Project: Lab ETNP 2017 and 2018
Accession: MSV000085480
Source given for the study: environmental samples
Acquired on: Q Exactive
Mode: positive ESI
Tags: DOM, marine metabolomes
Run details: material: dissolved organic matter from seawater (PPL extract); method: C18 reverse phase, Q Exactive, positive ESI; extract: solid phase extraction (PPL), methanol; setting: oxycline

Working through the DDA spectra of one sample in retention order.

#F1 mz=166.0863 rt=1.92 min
{"msms": {"102.022": 6.3, "120.032": 3.9, "120.045": [5.9, "C7H6NO+ (C2H6O lost)"], "122.060": [4.8, "C7H8NO+ (C2H4O lost)"], "123.068": [7.1, "C7H9NO+•"], "124.076": [4.0, "C7H10NO+ (C2H2O lost)"], "124.087": 5.2, "138.055": [2.9, "C7H8NO2+ (C2H4 lost)"], "138.091": [3.7, "C8H12NO+ (CO lost)"], "148.076": [9.0, "C9H10NO+ (H2O lost)"], "148.112": 3.0, "149.082": 3.5, "151.063": [16.1, "C8H9NO2+•"], "166.086": [100.0, "C9H12NO2+ precursor"]}}
Result: Likely formula C9H11NO2 ([M+H]+, ion C9H12NO2+). Confidence 0.73.

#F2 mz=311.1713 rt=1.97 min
{"msms": {"81.045": 3.5, "122.071": [41.9, "C6H8N3+"], "123.079": [23.9, "C6H9N3+•"], "148.087": 3.4, "165.077": 2.2, "237.135": 1.2, "263.150": [5.9, "C13H19N4O2+ (CH4O2 lost)"], "293.161": [100.0, "C14H21N4O3+ (H2O lost)"], "311.172": [50.4, "C14H23N4O4+ precursor"]}}
Result: Ion C14H23N4O4+; neutral C14H22N4O4, RDBE 6; structure open.

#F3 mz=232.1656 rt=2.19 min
{"msms": {"86.060": [1.1, "C4H8NO+"], "87.044": [2.7, "C4H7O2+"], "98.060": [5.6, "C5H8NO+"], "104.071": 0.7, "116.071": [20.8, "C5H10NO2+"], "129.066": 0.6, "146.092": [10.4, "C5H12N3O2+ (C5H10O lost)"], "187.087": 1.0, "190.144": [7.0, "C9H20NO3+ (CH2N2 lost)"], "214.122": 0.9, "214.155": [9.4, "C10H20N3O2+ (H2O lost)"], "227.106": 0.8, "232.166": [100.0, "C10H22N3O3+ precursor"]}}
Result: The ion is C10H22N3O3+. Confidence 0.96.
Chance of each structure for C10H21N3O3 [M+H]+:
  NC(N)=NCCCC(=O)OCCCCCO (in silico): 0.10
  none of these: 0.90

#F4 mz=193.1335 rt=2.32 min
{"msms": {"108.081": [1.6, "C7H10N+ (C4H7NO lost)"], "109.076": [1.3, "C6H9N2+ (C5H8O lost)"], "117.070": [1.6, "C9H9+ (C2H8N2O lost)"], "129.021": 1.6, "134.096": [14.1, "C9H12N+ (C2H5NO lost)"], "147.080": [1.9, "C10H11O+ (CH6N2 lost)"], "148.112": [2.0, "C10H14N+ (CH3NO lost)"], "151.087": [2.3, "C8H11N2O+ (C3H6 lost)"], "175.074": 1.3, "175.087": 1.5, "175.123": [4.1, "C11H15N2+ (H2O lost)"], "176.107": [12.2, "C11H14NO+ (NH3 lost)"], "178.073": 2.0, "193.133": [100.0, "C11H17N2O+ precursor"]}}
Result: The ion is C11H17N2O+. Confidence 1.00.

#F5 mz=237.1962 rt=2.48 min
{"msms": {"108.044": 2.2, "125.071": [100.0, "C6H9N2O+"], "181.134": 3.5, "219.116": 2.0, "219.150": 5.4, "220.134": 1.2, "237.197": [11.7, "C14H25N2O+ precursor"]}}
Result: Likely formula C14H24N2O ([M+H]+, ion C14H25N2O+). Confidence 0.98.
